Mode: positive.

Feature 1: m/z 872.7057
184.072(100) "C9H12O4+•"; 590.599(1); 615.575(1); 616.667(2); 634.669(3); 687.674(61) "C43H92O3P+"; 812.834(2); 814.012(2); 814.867(3); 837.029(2); 837.877(1); 853.933(5); 854.905(14); 855.876(3)
Assignment: [M+H]+ of PC 42:1, C50H98NO8P (rule-based lipid annotation). Only the total of carbons and double bonds is known. It comes off at 4002 s.

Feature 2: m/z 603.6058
95.085(74) "C7H11+"; 97.101(54) "C7H13+"; 109.101(100) "C8H13+"; 111.116(43) "C8H15+"; 113.059(23) "C6H9O2+"; 121.101(30) "C9H13+"; 123.117(82) "C9H15+"; 135.117(24) "C10H15+"; 137.132(71) "C10H17+"; 149.132(27) "C11H17+"; 155.106(24) "C9H15O2+"; 165.163(27) "C12H21+"; 179.179(22) "C13H23+"; 585.598(23)
Assignment: The ion is best explained as C41H79O2+. It comes off at 3975 s.

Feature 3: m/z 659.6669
95.085(23) "C7H11+"; 97.101(18) "C7H13+"; 109.101(35) "C8H13+"; 111.116(20) "C8H15+"; 113.059(26) "C6H9O2+"; 123.117(37) "C9H15+"; 137.132(31) "C10H17+"; 151.148(26) "C11H19+"; 155.106(20) "C9H15O2+"; 165.163(13) "C12H21+"; 179.143(14) "C12H19O+"; 197.154(13) "C12H21O2+"; 641.660(24) "C45H85O+"; 659.670(100) "C45H87O2+ (precursor)"
Assignment: Best ion formula, uncertain: C45H87O2+. Another ion of the same compound would help confirm this. It comes off at 4118 s.

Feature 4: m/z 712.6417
95.085(17) "C7H11+"; 97.101(4) "C7H13+"; 109.101(16) "C8H13+"; 123.117(7) "C9H15+"; 137.132(3); 183.174(19) "C12H23O+"; 211.205(12) "C14H27O+"; 239.237(4); 439.377(42) "C27H51O4+"; 440.381(3); 467.408(93) "C29H55O4+"; 468.411(8); 495.440(100) "C31H59O4+"; 496.442(9)
Assignment: Lipid: TG 40:0 (C43H82O6, [M+NH4]+). It comes off at 4092 s.

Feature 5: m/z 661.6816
95.085(73) "C7H11+"; 97.101(48) "C7H13+"; 107.085(24) "C8H11+"; 109.101(100) "C8H13+"; 111.116(44) "C8H15+"; 121.101(35) "C9H13+"; 123.116(95) "C9H15+"; 129.091(24) "C7H13O2+"; 135.116(25) "C10H15+"; 137.132(52) "C10H17+"; 149.132(42) "C11H17+"; 151.148(31) "C11H19+"; 163.148(23) "C12H19+"; 643.675(36) "C45H87O+"
Assignment: The ion is best explained as C45H89O2+. It comes off at 4137 s.

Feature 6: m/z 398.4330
100.111(1); 202.216(1); 296.331(1); 300.324(1); 310.346(29) "C21H44N+"; 311.354(5); 312.362(2) "C21H46N+"; 328.357(20) "C21H46NO+"; 338.377(12) "C23H48N+"; 339.383(1); 354.409(1); 356.388(3) "C23H50NO+"; 380.423(1); 398.435(100) "C26H56NO+ (precursor)"
Assignment: Ion C26H56NO+, likely [M+H]+ of C26H55NO; structure open. It comes off at 4024 s.
Possible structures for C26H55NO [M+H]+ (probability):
  N,N-dibutyloctadecan-1-amine oxide, CCCCCCCCCCCCCCCCCC[N+]([O-])(CCCC)CCCC (0.06)
  N,N-di(propan-2-yl)icosan-1-amine oxide, CCCCCCCCCCCCCCCCCCCC[N+]([O-])(C(C)C)C(C)C (0.04)
  something else (0.90)

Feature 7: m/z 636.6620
95.085(100) "C7H11+"; 96.088(16); 97.101(59) "C7H13+"; 109.101(82) "C8H13+"; 111.116(43) "C8H15+"; 123.117(49) "C9H15+"; 137.132(23) "C10H17+"; 267.267(19) "C18H35O+"; 296.294(20) "C19H38NO+"; 297.277(19) "C19H37O2+"; 324.361(15) "C22H46N+"; 340.357(18) "C22H46NO+"; 352.391(24); 618.649(18)
Assignment: Ion formula C42H86NO2+; adduct and structure open. It comes off at 4056 s.

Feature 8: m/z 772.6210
95.085(10) "C7H11+"; 97.101(6) "C7H13+"; 109.101(8) "C8H13+"; 184.073(100) "C5H15NO4P+"; 294.315(8) "C20H40N+"; 299.258(11) "C18H35O3+"; 313.273(55) "C19H37O3+"; 367.320(8) "C23H43O3+"; 378.276(8) "C19H41NO4P+"; 381.336(69) "C24H45O3+"; 392.292(11) "C20H43NO4P+"; 395.351(44) "C25H47O3+"; 409.367(23) "C26H49O3+"; 460.354(10) "C25H51NO4P+"
Assignment: ether phosphatidylcholine; PC O-36:2; C44H86NO7P; [M+H]+. Only the total of carbons and double bonds is known. It comes off at 3880 s.

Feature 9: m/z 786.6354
95.085(5) "C7H11+"; 97.101(3); 109.101(4); 184.073(71) "C5H15NO4P+"; 239.237(3); 257.247(5) "C16H33O2+"; 294.315(5) "C20H40N+"; 313.273(100) "C19H37O3+"; 321.314(3); 376.393(7) "C26H50N+"; 392.292(12) "C20H43NO4P+"; 395.351(78) "C25H47O3+"; 423.382(13) "C27H51O3+"; 474.369(18) "C26H53NO4P+"
Assignment: Ion formula C45H89NO7P+; adduct and structure open. It comes off at 3923 s.

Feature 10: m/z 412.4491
268.299(2); 282.315(68) "C19H40N+"; 283.323(10); 284.331(31) "C19H42N+"; 300.325(100) "C19H42NO+"; 366.409(2); 368.424(4); 412.450(84) "C27H58NO+ (precursor)"
Assignment: Ion C27H58NO+, likely [M]+ of C27H58NO; structure open. Class: Organonitrogen compounds. It comes off at 4057 s.

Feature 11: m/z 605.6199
95.085(100) "C7H11+"; 97.101(72) "C7H13+"; 109.101(91) "C8H13+"; 111.116(50) "C8H15+"; 121.101(30) "C9H13+"; 123.117(65) "C9H15+"; 135.117(34) "C10H15+"; 137.132(39) "C10H17+"; 149.132(29) "C11H17+"; 165.164(18) "C12H21+"; 247.242(22); 265.252(59) "C18H33O+"; 267.269(22); 587.608(28) "C41H79O+"
Assignment: Ion C41H81O2+, likely [M+H]+ of C41H80O2; structure open. It comes off at 4070 s.

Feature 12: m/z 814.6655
95.085(9) "C7H11+"; 97.101(6) "C7H13+"; 109.101(7) "C8H13+"; 124.999(8) "C2H6O4P+"; 184.073(100) "C5H15NO4P+"; 185.077(9); 294.315(4); 313.273(19) "C19H37O3+"; 339.288(21) "C21H39O3+"; 378.409(7) "C26H52N+"; 404.425(5) "C28H54N+"; 423.382(11) "C27H51O3+"; 451.414(6) "C29H55O3+"; 476.386(4)
Assignment: Ion formula C47H93NO7P+; adduct and structure open. Class: Glycerophospholipids. It comes off at 4053 s.

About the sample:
Organism or sample type: Homo sapiens
Mass spectrometer: LTQ Orbitrap Velos
Sample: time: 24 h; treatment: icMERS-CoV infection; method: lipidomics, positive mode, HSS T3 column, LTQ Orbitrap Velos; material: primary human microvascular endothelial cells; extract: MPLEx chloroform phase (lipids)
Study: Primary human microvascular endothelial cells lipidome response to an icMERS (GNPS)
